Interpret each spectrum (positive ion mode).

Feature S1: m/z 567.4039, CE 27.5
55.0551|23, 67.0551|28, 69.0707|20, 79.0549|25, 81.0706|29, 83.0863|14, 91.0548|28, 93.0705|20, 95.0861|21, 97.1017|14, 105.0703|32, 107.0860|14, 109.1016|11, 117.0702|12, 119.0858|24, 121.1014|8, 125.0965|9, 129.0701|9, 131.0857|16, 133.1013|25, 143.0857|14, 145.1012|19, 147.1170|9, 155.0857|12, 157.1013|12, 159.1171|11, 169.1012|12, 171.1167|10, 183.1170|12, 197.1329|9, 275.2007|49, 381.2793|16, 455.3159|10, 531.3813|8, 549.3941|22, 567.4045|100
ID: Ion formula C36H55O5+; adduct and structure open.
Annotated peaks: m/z 55.0551 C4H7+; m/z 67.0551 C5H7+; m/z 69.0707 C5H9+; m/z 79.0549 C6H7+; m/z 81.0706 C6H9+; m/z 83.0863 C6H11+; m/z 91.0548 C7H7+; m/z 93.0705 C7H9+; m/z 95.0861 C7H11+; m/z 97.1017 C7H13+; m/z 105.0703 C8H9+; m/z 107.0860 C8H11+; m/z 109.1016 C8H13+; m/z 117.0702 C9H9+; m/z 119.0858 C9H11+; m/z 121.1014 C9H13+; m/z 125.0965 C8H13O+; m/z 129.0701 C10H9+; m/z 131.0857 C10H11+; m/z 133.1013 C10H13+; m/z 143.0857 C11H11+; m/z 145.1012 C11H13+; m/z 147.1170 C11H15+; m/z 155.0857 C12H11+; m/z 157.1013 C12H13+; m/z 159.1171 C12H15+; m/z 169.1012 C13H13+; m/z 171.1167 C13H15+; m/z 183.1170 C14H15+; m/z 197.1329 C15H17+; m/z 275.2007 C18H27O2+; m/z 381.2793 C26H37O2+; m/z 455.3159 C29H43O4+; m/z 549.3941 C36H53O4+; m/z 567.4045 C36H55O5+ (precursor)

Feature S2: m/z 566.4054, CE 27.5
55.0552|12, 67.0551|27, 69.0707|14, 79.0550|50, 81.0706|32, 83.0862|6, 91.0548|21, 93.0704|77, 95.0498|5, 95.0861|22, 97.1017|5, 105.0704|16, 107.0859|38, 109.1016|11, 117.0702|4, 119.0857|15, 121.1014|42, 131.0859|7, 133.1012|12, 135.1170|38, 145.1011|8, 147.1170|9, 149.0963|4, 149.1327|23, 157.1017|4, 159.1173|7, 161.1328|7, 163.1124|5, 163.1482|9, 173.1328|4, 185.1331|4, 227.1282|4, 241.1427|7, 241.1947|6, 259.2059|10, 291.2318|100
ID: Likely formula C32H52O7 ([M+NH4]+, ion C32H56NO7+). Class: Fatty Acyls.
Annotated peaks: m/z 55.0552 C4H7+; m/z 67.0551 C5H7+; m/z 69.0707 C5H9+; m/z 79.0550 C6H7+; m/z 81.0706 C6H9+; m/z 83.0862 C6H11+; m/z 91.0548 C7H7+; m/z 93.0704 C7H9+; m/z 95.0498 C6H7O+; m/z 95.0861 C7H11+; m/z 97.1017 C7H13+; m/z 105.0704 C8H9+; m/z 107.0859 C8H11+; m/z 109.1016 C8H13+; m/z 117.0702 C9H9+; m/z 119.0857 C9H11+; m/z 121.1014 C9H13+; m/z 131.0859 C10H11+; m/z 133.1012 C10H13+; m/z 135.1170 C10H15+; m/z 145.1011 C11H13+; m/z 147.1170 C11H15+; m/z 149.0963 C10H13O+; m/z 149.1327 C11H17+; m/z 159.1173 C12H15+; m/z 161.1328 C12H17+; m/z 163.1124 C11H15O+; m/z 163.1482 C12H19+; m/z 173.1328 C13H17+; m/z 259.2059 C18H27O+; m/z 291.2318 C19H31O2+

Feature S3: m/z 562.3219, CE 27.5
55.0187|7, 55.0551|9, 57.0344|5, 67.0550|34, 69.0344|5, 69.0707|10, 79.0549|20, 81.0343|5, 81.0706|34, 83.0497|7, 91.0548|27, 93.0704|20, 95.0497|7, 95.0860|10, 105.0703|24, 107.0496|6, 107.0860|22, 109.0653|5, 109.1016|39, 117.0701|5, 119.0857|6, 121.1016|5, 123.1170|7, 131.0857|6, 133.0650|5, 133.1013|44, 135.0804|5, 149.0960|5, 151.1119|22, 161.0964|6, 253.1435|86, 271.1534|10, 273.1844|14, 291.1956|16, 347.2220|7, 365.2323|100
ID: Likely formula C27H44O11 ([M+NH4]+, ion C27H48NO11+).
Annotated peaks: m/z 55.0187 C3H3O+; m/z 55.0551 C4H7+; m/z 57.0344 C3H5O+; m/z 67.0550 C5H7+; m/z 69.0344 C4H5O+; m/z 69.0707 C5H9+; m/z 79.0549 C6H7+; m/z 81.0343 C5H5O+; m/z 81.0706 C6H9+; m/z 83.0497 C5H7O+; m/z 91.0548 C7H7+; m/z 93.0704 C7H9+; m/z 95.0497 C6H7O+; m/z 95.0860 C7H11+; m/z 105.0703 C8H9+; m/z 107.0496 C7H7O+; m/z 107.0860 C8H11+; m/z 109.0653 C7H9O+; m/z 109.1016 C8H13+; m/z 117.0701 C9H9+; m/z 119.0857 C9H11+; m/z 121.1016 C9H13+; m/z 123.1170 C9H15+; m/z 131.0857 C10H11+; m/z 133.0650 C9H9O+; m/z 133.1013 C10H13+; m/z 135.0804 C9H11O+; m/z 149.0960 C10H13O+; m/z 151.1119 C10H15O+; m/z 161.0964 C11H13O+; m/z 253.1435 C14H21O4+; m/z 291.1956 C18H27O3+; m/z 365.2323 C21H33O5+

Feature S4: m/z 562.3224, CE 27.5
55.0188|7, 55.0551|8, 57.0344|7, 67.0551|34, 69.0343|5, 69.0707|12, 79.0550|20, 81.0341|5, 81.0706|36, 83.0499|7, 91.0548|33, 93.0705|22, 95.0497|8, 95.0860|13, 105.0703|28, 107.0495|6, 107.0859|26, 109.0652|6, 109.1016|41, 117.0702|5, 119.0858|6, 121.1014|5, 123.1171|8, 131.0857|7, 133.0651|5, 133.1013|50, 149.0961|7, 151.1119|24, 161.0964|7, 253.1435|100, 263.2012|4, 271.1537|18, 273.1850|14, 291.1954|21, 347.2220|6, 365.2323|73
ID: Likely formula C27H44O11 ([M+NH4]+, ion C27H48NO11+).
Annotated peaks: m/z 55.0188 C3H3O+; m/z 55.0551 C4H7+; m/z 57.0344 C3H5O+; m/z 67.0551 C5H7+; m/z 69.0343 C4H5O+; m/z 69.0707 C5H9+; m/z 79.0550 C6H7+; m/z 81.0341 C5H5O+; m/z 81.0706 C6H9+; m/z 83.0499 C5H7O+; m/z 91.0548 C7H7+; m/z 93.0705 C7H9+; m/z 95.0497 C6H7O+; m/z 95.0860 C7H11+; m/z 105.0703 C8H9+; m/z 107.0495 C7H7O+; m/z 107.0859 C8H11+; m/z 109.0652 C7H9O+; m/z 109.1016 C8H13+; m/z 117.0702 C9H9+; m/z 119.0858 C9H11+; m/z 121.1014 C9H13+; m/z 123.1171 C9H15+; m/z 131.0857 C10H11+; m/z 133.0651 C9H9O+; m/z 133.1013 C10H13+; m/z 149.0961 C10H13O+; m/z 151.1119 C10H15O+; m/z 161.0964 C11H13O+; m/z 253.1435 C14H21O4+; m/z 263.2012 C17H27O2+; m/z 273.1850 C18H25O2+; m/z 291.1954 C18H27O3+; m/z 365.2323 C21H33O5+

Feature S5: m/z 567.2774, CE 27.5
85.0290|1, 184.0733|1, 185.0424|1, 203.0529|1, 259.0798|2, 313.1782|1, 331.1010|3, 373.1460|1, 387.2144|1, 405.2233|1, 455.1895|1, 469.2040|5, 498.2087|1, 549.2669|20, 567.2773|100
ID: Likely formula C27H44O11 ([M+Na]+, ion C27H44NaO11+).
Annotated peaks: m/z 185.0424 C6H10NaO5+; m/z 203.0529 C6H12NaO6+; m/z 259.0798 C9H16NaO7+; m/z 331.1010 C12H20NaO9+; m/z 387.2144 C21H32NaO5+; m/z 455.1895 C20H32NaO10+; m/z 549.2669 C27H42NaO10+; m/z 567.2773 C27H44NaO11+ (precursor)

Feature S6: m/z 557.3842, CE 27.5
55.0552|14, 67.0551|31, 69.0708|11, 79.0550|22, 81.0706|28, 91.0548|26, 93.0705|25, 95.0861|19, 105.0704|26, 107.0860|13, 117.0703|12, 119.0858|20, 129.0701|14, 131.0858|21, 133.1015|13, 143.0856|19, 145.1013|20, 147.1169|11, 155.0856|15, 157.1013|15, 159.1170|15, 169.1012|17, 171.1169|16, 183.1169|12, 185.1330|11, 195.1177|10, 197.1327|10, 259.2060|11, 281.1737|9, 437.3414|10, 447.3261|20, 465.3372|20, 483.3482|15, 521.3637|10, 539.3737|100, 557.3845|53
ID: Ion formula C34H53O6+; adduct and structure open.
Annotated peaks: m/z 55.0552 C4H7+; m/z 67.0551 C5H7+; m/z 69.0708 C5H9+; m/z 79.0550 C6H7+; m/z 81.0706 C6H9+; m/z 91.0548 C7H7+; m/z 93.0705 C7H9+; m/z 95.0861 C7H11+; m/z 105.0704 C8H9+; m/z 107.0860 C8H11+; m/z 117.0703 C9H9+; m/z 119.0858 C9H11+; m/z 129.0701 C10H9+; m/z 131.0858 C10H11+; m/z 133.1015 C10H13+; m/z 143.0856 C11H11+; m/z 145.1013 C11H13+; m/z 147.1169 C11H15+; m/z 155.0856 C12H11+; m/z 157.1013 C12H13+; m/z 159.1170 C12H15+; m/z 169.1012 C13H13+; m/z 171.1169 C13H15+; m/z 183.1169 C14H15+; m/z 185.1330 C14H17+; m/z 195.1177 C15H15+; m/z 197.1327 C15H17+; m/z 259.2060 C18H27O+; m/z 437.3414 C30H45O2+; m/z 447.3261 C31H43O2+; m/z 465.3372 C31H45O3+; m/z 483.3482 C31H47O4+; m/z 521.3637 C34H49O4+; m/z 539.3737 C34H51O5+; m/z 557.3845 C34H53O6+ (precursor)

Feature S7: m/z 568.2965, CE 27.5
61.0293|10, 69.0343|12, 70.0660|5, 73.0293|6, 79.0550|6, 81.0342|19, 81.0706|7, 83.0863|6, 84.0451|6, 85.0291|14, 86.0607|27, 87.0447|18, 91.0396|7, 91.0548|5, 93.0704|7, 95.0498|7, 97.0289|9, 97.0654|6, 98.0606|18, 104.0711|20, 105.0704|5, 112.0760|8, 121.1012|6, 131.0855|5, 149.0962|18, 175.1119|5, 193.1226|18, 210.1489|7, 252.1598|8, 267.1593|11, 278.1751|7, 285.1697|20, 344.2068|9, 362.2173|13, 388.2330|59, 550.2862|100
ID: Ion formula C25H46NO13+; adduct and structure open.
Annotated peaks: m/z 61.0293 C2H5O2+; m/z 69.0343 C4H5O+; m/z 70.0660 C4H8N+; m/z 73.0293 C3H5O2+; m/z 79.0550 C6H7+; m/z 81.0342 C5H5O+; m/z 81.0706 C6H9+; m/z 83.0863 C6H11+; m/z 84.0451 C4H6NO+; m/z 85.0291 C4H5O2+; m/z 86.0607 C4H8NO+; m/z 87.0447 C4H7O2+; m/z 91.0396 C3H7O3+; m/z 91.0548 C7H7+; m/z 93.0704 C7H9+; m/z 95.0498 C6H7O+; m/z 97.0289 C5H5O2+; m/z 97.0654 C6H9O+; m/z 98.0606 C5H8NO+; m/z 104.0711 C4H10NO2+; m/z 105.0704 C8H9+; m/z 112.0760 C6H10NO+; m/z 121.1012 C9H13+; m/z 131.0855 C10H11+; m/z 149.0962 C10H13O+; m/z 175.1119 C12H15O+; m/z 193.1226 C12H17O2+; m/z 210.1489 C12H20NO2+; m/z 252.1598 C14H22NO3+; m/z 267.1593 C15H23O4+; m/z 278.1751 C16H24NO3+; m/z 285.1697 C15H25O5+; m/z 344.2068 C17H30NO6+; m/z 362.2173 C17H32NO7+; m/z 388.2330 C19H34NO7+; m/z 550.2862 C25H44NO12+

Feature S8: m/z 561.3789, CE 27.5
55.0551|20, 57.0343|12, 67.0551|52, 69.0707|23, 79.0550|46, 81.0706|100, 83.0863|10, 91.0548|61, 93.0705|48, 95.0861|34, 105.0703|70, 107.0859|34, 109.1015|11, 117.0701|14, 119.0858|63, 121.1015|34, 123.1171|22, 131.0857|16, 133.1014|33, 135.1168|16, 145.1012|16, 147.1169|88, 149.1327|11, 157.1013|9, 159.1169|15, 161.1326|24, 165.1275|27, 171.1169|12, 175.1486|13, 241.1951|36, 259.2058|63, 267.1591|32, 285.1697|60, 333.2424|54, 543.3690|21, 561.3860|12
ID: Ion formula C33H53O7+; adduct and structure open.
Annotated peaks: m/z 55.0551 C4H7+; m/z 57.0343 C3H5O+; m/z 67.0551 C5H7+; m/z 69.0707 C5H9+; m/z 79.0550 C6H7+; m/z 81.0706 C6H9+; m/z 83.0863 C6H11+; m/z 91.0548 C7H7+; m/z 93.0705 C7H9+; m/z 95.0861 C7H11+; m/z 105.0703 C8H9+; m/z 107.0859 C8H11+; m/z 109.1015 C8H13+; m/z 117.0701 C9H9+; m/z 119.0858 C9H11+; m/z 121.1015 C9H13+; m/z 123.1171 C9H15+; m/z 131.0857 C10H11+; m/z 133.1014 C10H13+; m/z 135.1168 C10H15+; m/z 145.1012 C11H13+; m/z 147.1169 C11H15+; m/z 149.1327 C11H17+; m/z 157.1013 C12H13+; m/z 159.1169 C12H15+; m/z 161.1326 C12H17+; m/z 165.1275 C11H17O+; m/z 171.1169 C13H15+; m/z 175.1486 C13H19+; m/z 241.1951 C18H25+; m/z 259.2058 C18H27O+; m/z 267.1591 C15H23O4+; m/z 285.1697 C15H25O5+; m/z 333.2424 C21H33O3+; m/z 543.3690 C33H51O6+; m/z 561.3860 C33H53O7+ (precursor)

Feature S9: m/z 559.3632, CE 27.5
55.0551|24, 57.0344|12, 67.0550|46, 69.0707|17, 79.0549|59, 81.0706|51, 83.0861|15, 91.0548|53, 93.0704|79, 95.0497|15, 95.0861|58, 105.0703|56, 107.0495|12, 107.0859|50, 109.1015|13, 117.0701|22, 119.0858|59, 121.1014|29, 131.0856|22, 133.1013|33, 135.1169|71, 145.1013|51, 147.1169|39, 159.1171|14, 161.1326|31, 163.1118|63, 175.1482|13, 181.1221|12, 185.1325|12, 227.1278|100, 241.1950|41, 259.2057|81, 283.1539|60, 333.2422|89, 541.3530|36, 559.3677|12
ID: Ion formula C33H51O7+; adduct and structure open.
Annotated peaks: m/z 55.0551 C4H7+; m/z 57.0344 C3H5O+; m/z 67.0550 C5H7+; m/z 69.0707 C5H9+; m/z 79.0549 C6H7+; m/z 81.0706 C6H9+; m/z 83.0861 C6H11+; m/z 91.0548 C7H7+; m/z 93.0704 C7H9+; m/z 95.0497 C6H7O+; m/z 95.0861 C7H11+; m/z 105.0703 C8H9+; m/z 107.0495 C7H7O+; m/z 107.0859 C8H11+; m/z 109.1015 C8H13+; m/z 117.0701 C9H9+; m/z 119.0858 C9H11+; m/z 121.1014 C9H13+; m/z 131.0856 C10H11+; m/z 133.1013 C10H13+; m/z 135.1169 C10H15+; m/z 145.1013 C11H13+; m/z 147.1169 C11H15+; m/z 159.1171 C12H15+; m/z 161.1326 C12H17+; m/z 163.1118 C11H15O+; m/z 175.1482 C13H19+; m/z 181.1221 C11H17O2+; m/z 185.1325 C14H17+; m/z 227.1278 C12H19O4+; m/z 241.1950 C18H25+; m/z 259.2057 C18H27O+; m/z 283.1539 C15H23O5+; m/z 541.3530 C33H49O6+; m/z 559.3677 C33H51O7+ (precursor)

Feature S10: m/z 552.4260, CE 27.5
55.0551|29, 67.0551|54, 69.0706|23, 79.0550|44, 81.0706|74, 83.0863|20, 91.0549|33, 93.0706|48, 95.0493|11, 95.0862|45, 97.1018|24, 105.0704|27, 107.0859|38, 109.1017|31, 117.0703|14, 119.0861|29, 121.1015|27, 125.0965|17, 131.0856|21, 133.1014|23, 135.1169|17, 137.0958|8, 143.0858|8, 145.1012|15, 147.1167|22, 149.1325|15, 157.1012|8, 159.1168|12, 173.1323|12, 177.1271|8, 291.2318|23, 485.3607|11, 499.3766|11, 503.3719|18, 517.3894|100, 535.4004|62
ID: Likely formula C32H54O6 ([M+NH4]+, ion C32H58NO6+).
Annotated peaks: m/z 55.0551 C4H7+; m/z 67.0551 C5H7+; m/z 69.0706 C5H9+; m/z 79.0550 C6H7+; m/z 81.0706 C6H9+; m/z 83.0863 C6H11+; m/z 91.0549 C7H7+; m/z 93.0706 C7H9+; m/z 95.0493 C6H7O+; m/z 95.0862 C7H11+; m/z 97.1018 C7H13+; m/z 105.0704 C8H9+; m/z 107.0859 C8H11+; m/z 109.1017 C8H13+; m/z 117.0703 C9H9+; m/z 119.0861 C9H11+; m/z 121.1015 C9H13+; m/z 125.0965 C8H13O+; m/z 131.0856 C10H11+; m/z 133.1014 C10H13+; m/z 135.1169 C10H15+; m/z 137.0958 C9H13O+; m/z 143.0858 C11H11+; m/z 145.1012 C11H13+; m/z 147.1167 C11H15+; m/z 149.1325 C11H17+; m/z 157.1012 C12H13+; m/z 159.1168 C12H15+; m/z 173.1323 C13H17+; m/z 177.1271 C12H17O+; m/z 291.2318 C19H31O2+; m/z 517.3894 C32H53O5+; m/z 535.4004 C32H55O6+

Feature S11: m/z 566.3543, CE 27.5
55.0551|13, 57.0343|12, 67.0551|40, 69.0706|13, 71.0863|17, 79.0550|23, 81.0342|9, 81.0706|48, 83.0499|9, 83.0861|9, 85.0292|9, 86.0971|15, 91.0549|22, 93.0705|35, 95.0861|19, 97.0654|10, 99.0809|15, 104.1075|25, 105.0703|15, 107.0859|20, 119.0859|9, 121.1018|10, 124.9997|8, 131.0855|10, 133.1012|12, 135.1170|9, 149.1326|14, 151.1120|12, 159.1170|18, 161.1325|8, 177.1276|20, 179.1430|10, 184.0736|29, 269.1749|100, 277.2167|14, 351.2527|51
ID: Ion formula C27H52NO11+; adduct and structure open.
Annotated peaks: m/z 55.0551 C4H7+; m/z 57.0343 C3H5O+; m/z 67.0551 C5H7+; m/z 69.0706 C5H9+; m/z 71.0863 C5H11+; m/z 79.0550 C6H7+; m/z 81.0342 C5H5O+; m/z 81.0706 C6H9+; m/z 83.0499 C5H7O+; m/z 83.0861 C6H11+; m/z 85.0292 C4H5O2+; m/z 91.0549 C7H7+; m/z 93.0705 C7H9+; m/z 95.0861 C7H11+; m/z 97.0654 C6H9O+; m/z 99.0809 C6H11O+; m/z 105.0703 C8H9+; m/z 107.0859 C8H11+; m/z 119.0859 C9H11+; m/z 121.1018 C9H13+; m/z 131.0855 C10H11+; m/z 133.1012 C10H13+; m/z 135.1170 C10H15+; m/z 149.1326 C11H17+; m/z 151.1120 C10H15O+; m/z 159.1170 C12H15+; m/z 161.1325 C12H17+; m/z 177.1276 C12H17O+; m/z 179.1430 C12H19O+; m/z 184.0736 C9H12O4+•; m/z 269.1749 C15H25O4+; m/z 277.2167 C18H29O2+

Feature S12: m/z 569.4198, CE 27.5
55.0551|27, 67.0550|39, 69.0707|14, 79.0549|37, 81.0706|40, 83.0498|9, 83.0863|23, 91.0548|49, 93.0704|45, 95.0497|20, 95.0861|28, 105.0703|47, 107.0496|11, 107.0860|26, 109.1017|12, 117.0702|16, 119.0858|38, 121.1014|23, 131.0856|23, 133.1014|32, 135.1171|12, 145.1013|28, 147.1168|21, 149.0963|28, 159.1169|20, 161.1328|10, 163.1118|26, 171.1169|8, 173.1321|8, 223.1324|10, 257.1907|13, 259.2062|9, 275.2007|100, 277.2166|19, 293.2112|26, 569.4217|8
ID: Ion formula C36H57O5+; adduct and structure open.
Annotated peaks: m/z 55.0551 C4H7+; m/z 67.0550 C5H7+; m/z 69.0707 C5H9+; m/z 79.0549 C6H7+; m/z 81.0706 C6H9+; m/z 83.0498 C5H7O+; m/z 83.0863 C6H11+; m/z 91.0548 C7H7+; m/z 93.0704 C7H9+; m/z 95.0497 C6H7O+; m/z 95.0861 C7H11+; m/z 105.0703 C8H9+; m/z 107.0496 C7H7O+; m/z 107.0860 C8H11+; m/z 109.1017 C8H13+; m/z 117.0702 C9H9+; m/z 119.0858 C9H11+; m/z 121.1014 C9H13+; m/z 131.0856 C10H11+; m/z 133.1014 C10H13+; m/z 135.1171 C10H15+; m/z 145.1013 C11H13+; m/z 147.1168 C11H15+; m/z 149.0963 C10H13O+; m/z 159.1169 C12H15+; m/z 161.1328 C12H17+; m/z 163.1118 C11H15O+; m/z 171.1169 C13H15+; m/z 173.1321 C13H17+; m/z 257.1907 C18H25O+; m/z 259.2062 C18H27O+; m/z 275.2007 C18H27O2+; m/z 277.2166 C18H29O2+; m/z 293.2112 C18H29O3+; m/z 569.4217 C36H57O5+ (precursor)

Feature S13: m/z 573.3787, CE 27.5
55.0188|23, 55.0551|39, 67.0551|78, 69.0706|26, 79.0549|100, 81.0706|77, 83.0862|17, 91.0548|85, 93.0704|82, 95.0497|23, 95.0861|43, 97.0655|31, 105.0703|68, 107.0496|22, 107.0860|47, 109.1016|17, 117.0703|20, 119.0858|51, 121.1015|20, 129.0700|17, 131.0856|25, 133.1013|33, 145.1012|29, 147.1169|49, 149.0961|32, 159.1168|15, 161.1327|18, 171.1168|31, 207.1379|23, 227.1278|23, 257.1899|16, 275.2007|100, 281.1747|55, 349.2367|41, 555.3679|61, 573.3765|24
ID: Ion formula C34H53O7+; adduct and structure open.
Annotated peaks: m/z 55.0188 C3H3O+; m/z 55.0551 C4H7+; m/z 67.0551 C5H7+; m/z 69.0706 C5H9+; m/z 79.0549 C6H7+; m/z 81.0706 C6H9+; m/z 83.0862 C6H11+; m/z 91.0548 C7H7+; m/z 93.0704 C7H9+; m/z 95.0497 C6H7O+; m/z 95.0861 C7H11+; m/z 97.0655 C6H9O+; m/z 105.0703 C8H9+; m/z 107.0496 C7H7O+; m/z 107.0860 C8H11+; m/z 109.1016 C8H13+; m/z 117.0703 C9H9+; m/z 119.0858 C9H11+; m/z 121.1015 C9H13+; m/z 129.0700 C10H9+; m/z 131.0856 C10H11+; m/z 133.1013 C10H13+; m/z 145.1012 C11H13+; m/z 147.1169 C11H15+; m/z 149.0961 C10H13O+; m/z 159.1168 C12H15+; m/z 161.1327 C12H17+; m/z 171.1168 C13H15+; m/z 207.1379 C13H19O2+; m/z 227.1278 C12H19O4+; m/z 257.1899 C18H25O+; m/z 275.2007 C18H27O2+; m/z 281.1747 C16H25O4+; m/z 555.3679 C34H51O6+; m/z 573.3765 C34H53O7+ (precursor)

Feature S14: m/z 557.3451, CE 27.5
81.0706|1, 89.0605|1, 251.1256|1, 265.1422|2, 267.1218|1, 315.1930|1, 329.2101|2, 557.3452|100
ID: Ion formula C31H50NaO7+; adduct and structure open.
Annotated peaks: m/z 81.0706 C6H9+; m/z 251.1256 C12H20NaO4+; m/z 265.1422 C13H22NaO4+; m/z 267.1218 C12H20NaO5+; m/z 315.1930 C18H28NaO3+; m/z 329.2101 C19H30NaO3+; m/z 557.3452 C31H50NaO7+ (precursor)

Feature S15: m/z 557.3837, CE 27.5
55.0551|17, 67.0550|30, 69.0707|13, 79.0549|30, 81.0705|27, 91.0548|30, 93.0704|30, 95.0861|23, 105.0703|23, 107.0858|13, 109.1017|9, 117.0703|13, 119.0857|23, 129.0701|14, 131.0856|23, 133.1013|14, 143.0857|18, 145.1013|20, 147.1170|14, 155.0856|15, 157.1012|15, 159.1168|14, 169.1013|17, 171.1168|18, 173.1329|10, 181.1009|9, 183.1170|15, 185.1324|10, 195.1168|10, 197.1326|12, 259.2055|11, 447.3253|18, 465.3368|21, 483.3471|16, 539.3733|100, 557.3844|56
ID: Ion formula C34H53O6+; adduct and structure open.
Annotated peaks: m/z 55.0551 C4H7+; m/z 67.0550 C5H7+; m/z 69.0707 C5H9+; m/z 79.0549 C6H7+; m/z 81.0705 C6H9+; m/z 91.0548 C7H7+; m/z 93.0704 C7H9+; m/z 95.0861 C7H11+; m/z 105.0703 C8H9+; m/z 107.0858 C8H11+; m/z 109.1017 C8H13+; m/z 117.0703 C9H9+; m/z 119.0857 C9H11+; m/z 129.0701 C10H9+; m/z 131.0856 C10H11+; m/z 133.1013 C10H13+; m/z 143.0857 C11H11+; m/z 145.1013 C11H13+; m/z 147.1170 C11H15+; m/z 155.0856 C12H11+; m/z 157.1012 C12H13+; m/z 159.1168 C12H15+; m/z 169.1013 C13H13+; m/z 171.1168 C13H15+; m/z 173.1329 C13H17+; m/z 181.1009 C14H13+; m/z 183.1170 C14H15+; m/z 185.1324 C14H17+; m/z 195.1168 C15H15+; m/z 197.1326 C15H17+; m/z 259.2055 C18H27O+; m/z 465.3368 C31H45O3+; m/z 483.3471 C31H47O4+; m/z 539.3733 C34H51O5+; m/z 557.3844 C34H53O6+ (precursor)

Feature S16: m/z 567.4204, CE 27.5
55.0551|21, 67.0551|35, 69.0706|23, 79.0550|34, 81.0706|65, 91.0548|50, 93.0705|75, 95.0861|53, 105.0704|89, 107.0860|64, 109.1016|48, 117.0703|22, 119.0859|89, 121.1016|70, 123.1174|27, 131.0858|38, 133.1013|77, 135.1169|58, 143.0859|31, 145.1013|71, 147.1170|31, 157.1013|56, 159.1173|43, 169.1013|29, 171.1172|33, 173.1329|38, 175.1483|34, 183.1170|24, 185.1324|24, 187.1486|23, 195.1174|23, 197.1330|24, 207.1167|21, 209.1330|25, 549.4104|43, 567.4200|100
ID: Likely formula C40H54O2 ([M+H]+, ion C40H55O2+). Class: Prenol lipids.
Candidates for C40H54O2 [M+H]+, with the chance of each: Diatoxanthin, CC(C#CC1=C(C)CC(O)CC1(C)C)=CC=CC(C)=CC=CC=C(C)C=CC=C(C)C=CC1=C(C)CC(O)CC1(C)C, p=11%; none of these, p=89%
Annotated peaks: m/z 55.0551 C4H7+; m/z 67.0551 C5H7+; m/z 69.0706 C5H9+; m/z 79.0550 C6H7+; m/z 81.0706 C6H9+; m/z 91.0548 C7H7+; m/z 93.0705 C7H9+; m/z 95.0861 C7H11+; m/z 105.0704 C8H9+; m/z 107.0860 C8H11+; m/z 109.1016 C8H13+; m/z 117.0703 C9H9+; m/z 119.0859 C9H11+; m/z 121.1016 C9H13+; m/z 123.1174 C9H15+; m/z 131.0858 C10H11+; m/z 133.1013 C10H13+; m/z 135.1169 C10H15+; m/z 143.0859 C11H11+; m/z 145.1013 C11H13+; m/z 147.1170 C11H15+; m/z 157.1013 C12H13+; m/z 159.1173 C12H15+; m/z 169.1013 C13H13+; m/z 171.1172 C13H15+; m/z 173.1329 C13H17+; m/z 175.1483 C13H19+; m/z 183.1170 C14H15+; m/z 185.1324 C14H17+; m/z 187.1486 C14H19+; m/z 195.1174 C15H15+; m/z 197.1330 C15H17+; m/z 207.1167 C16H15+; m/z 209.1330 C16H17+; m/z 549.4104 C40H53O+; m/z 567.4200 C40H55O2+ (precursor)

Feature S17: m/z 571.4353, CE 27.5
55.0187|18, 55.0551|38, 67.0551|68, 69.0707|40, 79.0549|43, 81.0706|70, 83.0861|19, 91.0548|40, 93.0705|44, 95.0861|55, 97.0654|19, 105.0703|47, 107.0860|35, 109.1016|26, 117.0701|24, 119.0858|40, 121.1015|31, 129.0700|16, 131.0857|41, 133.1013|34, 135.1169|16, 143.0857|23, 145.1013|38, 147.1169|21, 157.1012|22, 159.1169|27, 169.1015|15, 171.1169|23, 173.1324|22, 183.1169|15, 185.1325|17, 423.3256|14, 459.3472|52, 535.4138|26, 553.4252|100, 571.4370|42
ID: Ion formula C36H59O5+; adduct and structure open.
Annotated peaks: m/z 55.0187 C3H3O+; m/z 55.0551 C4H7+; m/z 67.0551 C5H7+; m/z 69.0707 C5H9+; m/z 79.0549 C6H7+; m/z 81.0706 C6H9+; m/z 83.0861 C6H11+; m/z 91.0548 C7H7+; m/z 93.0705 C7H9+; m/z 95.0861 C7H11+; m/z 97.0654 C6H9O+; m/z 105.0703 C8H9+; m/z 107.0860 C8H11+; m/z 109.1016 C8H13+; m/z 117.0701 C9H9+; m/z 119.0858 C9H11+; m/z 121.1015 C9H13+; m/z 129.0700 C10H9+; m/z 131.0857 C10H11+; m/z 133.1013 C10H13+; m/z 135.1169 C10H15+; m/z 143.0857 C11H11+; m/z 145.1013 C11H13+; m/z 147.1169 C11H15+; m/z 157.1012 C12H13+; m/z 159.1169 C12H15+; m/z 169.1015 C13H13+; m/z 171.1169 C13H15+; m/z 173.1324 C13H17+; m/z 183.1169 C14H15+; m/z 185.1325 C14H17+; m/z 423.3256 C29H43O2+; m/z 459.3472 C29H47O4+; m/z 553.4252 C36H57O4+; m/z 571.4370 C36H59O5+ (precursor)

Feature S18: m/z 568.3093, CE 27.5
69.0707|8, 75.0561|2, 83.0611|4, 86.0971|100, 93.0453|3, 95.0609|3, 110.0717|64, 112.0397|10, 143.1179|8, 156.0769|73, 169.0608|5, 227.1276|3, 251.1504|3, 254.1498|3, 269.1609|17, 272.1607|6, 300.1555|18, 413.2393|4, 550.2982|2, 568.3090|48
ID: Likely formula C25H41N7O8 ([M+H]+, ion C25H42N7O8+). Class: Polypeptides.
Annotated peaks: m/z 69.0707 C5H9+; m/z 86.0971 C5H12N+; m/z 110.0717 C5H8N3+; m/z 112.0397 C5H6NO2+; m/z 143.1179 C7H15N2O+; m/z 156.0769 C6H10N3O2+; m/z 169.0608 C7H9N2O3+; m/z 272.1607 C12H22N3O4+; m/z 300.1555 C13H22N3O5+; m/z 568.3090 C25H42N7O8+ (precursor)

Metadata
Source given for the study: Boehmeria nivea
Mass spectrometer: Q Exactive
Project: Reference metabolome of Boehmeria nivea, several tissues, redundant spectra removed
